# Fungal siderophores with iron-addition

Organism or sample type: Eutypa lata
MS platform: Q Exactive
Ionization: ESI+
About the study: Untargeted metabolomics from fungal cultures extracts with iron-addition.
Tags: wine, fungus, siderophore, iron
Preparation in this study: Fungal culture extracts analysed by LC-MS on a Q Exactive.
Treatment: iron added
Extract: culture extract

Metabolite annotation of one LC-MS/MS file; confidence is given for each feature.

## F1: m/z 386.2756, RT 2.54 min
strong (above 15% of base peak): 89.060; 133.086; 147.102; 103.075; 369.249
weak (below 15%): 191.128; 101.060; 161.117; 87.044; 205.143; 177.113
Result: Likely formula C17H36O8 ([M+NH4]+, ion C17H40NO8+). Estimated probability 0.96.
Peaks: 87.044 C4H7O2+; 89.060 C4H9O2+; 101.060 C5H9O2+; 103.075 C5H11O2+; 133.086 C6H13O3+; 147.102 C7H15O3+; 161.117 C8H17O3+; 177.113 C8H17O4+; 191.128 C9H19O4+ loss of C8H21NO4; 205.143 C10H21O4+ loss of C7H19NO4; 369.249 C17H37O8+ loss of NH3

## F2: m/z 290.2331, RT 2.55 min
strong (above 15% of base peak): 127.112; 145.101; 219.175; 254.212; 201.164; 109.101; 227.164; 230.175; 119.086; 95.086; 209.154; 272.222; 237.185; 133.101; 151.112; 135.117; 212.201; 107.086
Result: Ion formula C15H32NO4+; adduct and structure open. Estimated probability 0.96.
Peaks: 95.086 C7H11+ loss of C8H21NO4; 107.086 C8H11+ loss of C7H21NO4; 109.101 C8H13+ loss of C7H19NO4; 119.086 C9H11+ loss of C6H21NO4; 127.112 C8H15O+ loss of C7H17NO3; 133.101 C10H13+ loss of C5H19NO4; 135.117 C10H15+ loss of C5H17NO4; 145.101 C11H13+ loss of C4H19NO4; 151.112 C10H15O+ loss of C5H17NO3; 201.164 C15H21+ loss of H11NO4; 209.154 C13H21O2+ loss of C2H11NO2; 212.201 C13H26NO+ loss of C2H6O3; 219.175 C15H23O+ loss of H9NO3; 227.164 C13H23O3+ loss of C2H9NO; 230.175 C12H24NO3+ loss of C3H8O; 237.185 C15H25O2+ loss of 2 H2O + NH3; 254.212 C15H28NO2+ loss of 2 H2O; 272.222 C15H30NO3+ loss of H2O

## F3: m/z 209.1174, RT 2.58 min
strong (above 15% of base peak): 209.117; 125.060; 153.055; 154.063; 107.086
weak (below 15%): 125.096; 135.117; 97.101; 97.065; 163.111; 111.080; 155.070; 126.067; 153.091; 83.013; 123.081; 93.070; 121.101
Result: Ion formula C12H17O3+; adduct and structure open. Estimated probability 1.00.
Peaks: 83.013 C4H3O2+ loss of C8H14O; 93.070 C7H9+ loss of C5H8O3; 97.065 C6H9O+ loss of C6H8O2; 97.101 C7H13+ loss of C5H4O3; 107.086 C8H11+ loss of C4H6O3; 111.080 C7H11O+ loss of C5H6O2; 121.101 C9H13+ loss of C3H4O3; 123.081 C8H11O+ loss of C4H6O2; 125.060 C7H9O2+ loss of C5H8O; 125.096 C8H13O+ loss of C4H4O2; 135.117 C10H15+ loss of C2H2O3; 153.055 C8H9O3+ loss of C4H8; 153.091 C9H13O2+ loss of C3H4O; 154.063 C8H10O3+•; 155.070 C8H11O3+ loss of C4H6; 163.111 C11H15O+ loss of CH2O2; 209.117 precursor

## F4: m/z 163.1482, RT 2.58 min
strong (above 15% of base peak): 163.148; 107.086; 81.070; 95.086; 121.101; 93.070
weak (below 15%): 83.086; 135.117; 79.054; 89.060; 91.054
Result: Ion formula C12H19+; adduct and structure open. Estimated probability 1.00.
Peaks: 79.054 C6H7+ loss of C6H12; 81.070 C6H9+ loss of C6H10; 83.086 C6H11+ loss of C6H8; 91.054 C7H7+ loss of C5H12; 93.070 C7H9+ loss of C5H10; 95.086 C7H11+ loss of C5H8; 107.086 C8H11+ loss of C4H8; 121.101 C9H13+ loss of C3H6; 135.117 C10H15+ loss of C2H4; 163.148 precursor

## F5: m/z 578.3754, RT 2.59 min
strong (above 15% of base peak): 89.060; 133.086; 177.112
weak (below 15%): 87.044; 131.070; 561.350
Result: Likely formula C25H52O13 ([M+NH4]+, ion C25H56NO13+). Estimated probability 0.99.
Peaks: 87.044 C4H7O2+; 89.060 C4H9O2+; 131.070 C6H11O3+; 133.086 C6H13O3+; 177.112 C8H17O4+; 561.350 C25H53O13+ loss of NH3
Candidates for C25H52O13 [M+NH4]+, with the chance of each: COCCOCCOCCOCCOCCOCCOCCOCCOCCOCCOCCOCCO: 30%; CC(O)COCCOCCOCCOCCOCCOCCOCCOCCOCCOCCOCCO: 13%; OCCCOCCOCCOCCOCCOCCOCCOCCOCCOCCOCCOCCO (in silico): 4%; other: 53%

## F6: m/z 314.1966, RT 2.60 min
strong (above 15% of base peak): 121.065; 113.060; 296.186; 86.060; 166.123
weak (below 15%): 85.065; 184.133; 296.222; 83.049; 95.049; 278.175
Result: Ion formula C16H28NO5+; adduct and structure open. Estimated probability 0.93.
Peaks: 83.049 C5H7O+; 85.065 C5H9O+; 86.060 C4H8NO+; 95.049 C6H7O+; 113.060 C6H9O2+; 121.065 C8H9O+ loss of C8H19NO4; 166.123 C10H16NO+ loss of C6H12O4; 184.133 C10H18NO2+ loss of C6H10O3; 278.175 C16H24NO3+ loss of 2 H2O; 296.186 C16H26NO4+ loss of H2O

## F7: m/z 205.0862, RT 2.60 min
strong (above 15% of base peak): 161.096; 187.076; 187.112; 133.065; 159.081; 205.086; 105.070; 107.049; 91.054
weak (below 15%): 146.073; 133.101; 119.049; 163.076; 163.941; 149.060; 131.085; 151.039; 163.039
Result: Ion formula C12H13O3+; adduct and structure open. Estimated probability 1.00.
Peaks: 91.054 C7H7+ loss of C5H6O3; 105.070 C8H9+ loss of C4H4O3; 107.049 C7H7O+ loss of C5H6O2; 119.049 C8H7O+ loss of C4H6O2; 131.085 C10H11+ loss of C2H2O3; 133.065 C9H9O+ loss of C3H4O2; 133.101 C10H13+ loss of C2O3; 146.073 C10H10O+•; 149.060 C9H9O2+ loss of C3H4O; 151.039 C8H7O3+ loss of C4H6; 159.081 C11H11O+ loss of CH2O2; 161.096 C11H13O+ loss of CO2; 163.039 C9H7O3+ loss of C3H6; 163.076 C10H11O2+ loss of C2H2O; 187.076 C12H11O2+ loss of H2O; 205.086 precursor
Candidates, with the chance of each: 2,2-Dimethyl-2H-chromene-6-carboxylic acid, CC1(C)C=Cc2cc(C(=O)O)ccc2O1 as [M+H]+: 30%; CC(C)(O)C1Cc2cc(C(=O)O)ccc2O1 as [M+H-H2O]+: 5%; 2-prop-1-en-2-yl-2,3-dihydro-1-benzofuran-5-carboxylic acid, C=C(C)C1Cc2cc(C(=O)O)ccc2O1 as [M+H]+: 5%; other: 60%

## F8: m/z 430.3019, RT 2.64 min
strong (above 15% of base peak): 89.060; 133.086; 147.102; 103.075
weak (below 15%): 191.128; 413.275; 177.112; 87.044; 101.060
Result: Likely formula C19H40O9 ([M+NH4]+, ion C19H44NO9+). Likely class: Organooxygen compounds. Estimated probability 0.98.
Peaks: 87.044 C4H7O2+; 89.060 C4H9O2+; 101.060 C5H9O2+; 103.075 C5H11O2+; 133.086 C6H13O3+; 147.102 C7H15O3+; 177.112 C8H17O4+; 191.128 C9H19O4+; 413.275 C19H41O9+ loss of NH3

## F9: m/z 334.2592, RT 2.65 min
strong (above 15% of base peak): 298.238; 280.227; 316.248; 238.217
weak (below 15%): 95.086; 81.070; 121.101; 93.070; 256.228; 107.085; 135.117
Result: Likely formula C17H35NO5 ([M+H]+, ion C17H36NO5+). Estimated probability 0.99.
Peaks: 81.070 C6H9+; 93.070 C7H9+; 95.086 C7H11+; 107.085 C8H11+; 121.101 C9H13+; 135.117 C10H15+ loss of C7H21NO5; 238.217 C15H28NO+ loss of C2H8O4; 256.228 C15H30NO2+ loss of C2H6O3; 280.227 C17H30NO2+ loss of 3 H2O; 298.238 C17H32NO3+ loss of 2 H2O; 316.248 C17H34NO4+ loss of H2O

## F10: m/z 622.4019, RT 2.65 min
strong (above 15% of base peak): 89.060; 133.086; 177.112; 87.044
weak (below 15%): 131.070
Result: Likely formula C27H56O14 ([M+NH4]+, ion C27H60NO14+). Likely class: Organooxygen compounds. Estimated probability 0.95.
Peaks: 87.044 C4H7O2+; 89.060 C4H9O2+; 131.070 C6H11O3+; 133.086 C6H13O3+; 177.112 C8H17O4+
Candidates for C27H56O14 [M+NH4]+, with the chance of each: COCCOCCOCCOCCOCCOCCOCCOCCOCCOCCOCCOCCOCCO: 30%; CC(O)COCCOCCOCCOCCOCCOCCOCCOCCOCCOCCOCCOCCO (in silico): 4%; other: 66%

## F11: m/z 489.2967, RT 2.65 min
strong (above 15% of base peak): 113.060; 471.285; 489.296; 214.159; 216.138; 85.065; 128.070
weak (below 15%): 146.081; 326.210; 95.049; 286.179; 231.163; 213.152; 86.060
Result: Ion formula probably C27H41N2O6+. Estimated probability 0.76.
Peaks: 85.065 C5H9O+; 86.060 C4H8NO+; 95.049 C6H7O+; 113.060 C6H9O2+; 128.070 C6H10NO2+; 146.081 C6H12NO3+; 214.159 C15H20N+; 216.138 C14H18NO+; 286.179 C18H24NO2+; 326.210 C18H30O5+•; 471.285 C27H39N2O5+ loss of H2O; 489.296 precursor

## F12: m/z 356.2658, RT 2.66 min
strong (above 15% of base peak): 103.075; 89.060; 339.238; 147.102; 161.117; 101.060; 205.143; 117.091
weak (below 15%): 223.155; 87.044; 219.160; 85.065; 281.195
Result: Likely formula C16H34O7 ([M+NH4]+, ion C16H38NO7+). Likely class: Organooxygen compounds. Estimated probability 0.98.
Peaks: 85.065 C5H9O+; 87.044 C4H7O2+; 89.060 C4H9O2+; 101.060 C5H9O2+; 103.075 C5H11O2+; 117.091 C6H13O2+; 147.102 C7H15O3+; 161.117 C8H17O3+ loss of C8H21NO4; 223.155 C10H23O5+ loss of C6H15NO2; 281.195 C13H29O6+ loss of C3H9NO; 339.238 C16H35O7+ loss of NH3
Candidates for C16H34O7 [M+NH4]+, with the chance of each: OCCCOCCCOCCCOCCCOCCOCCO (in silico): 7%; CC(O)COC(C)COC(C)COC(C)COCCOCCO: 4%; other: 89%
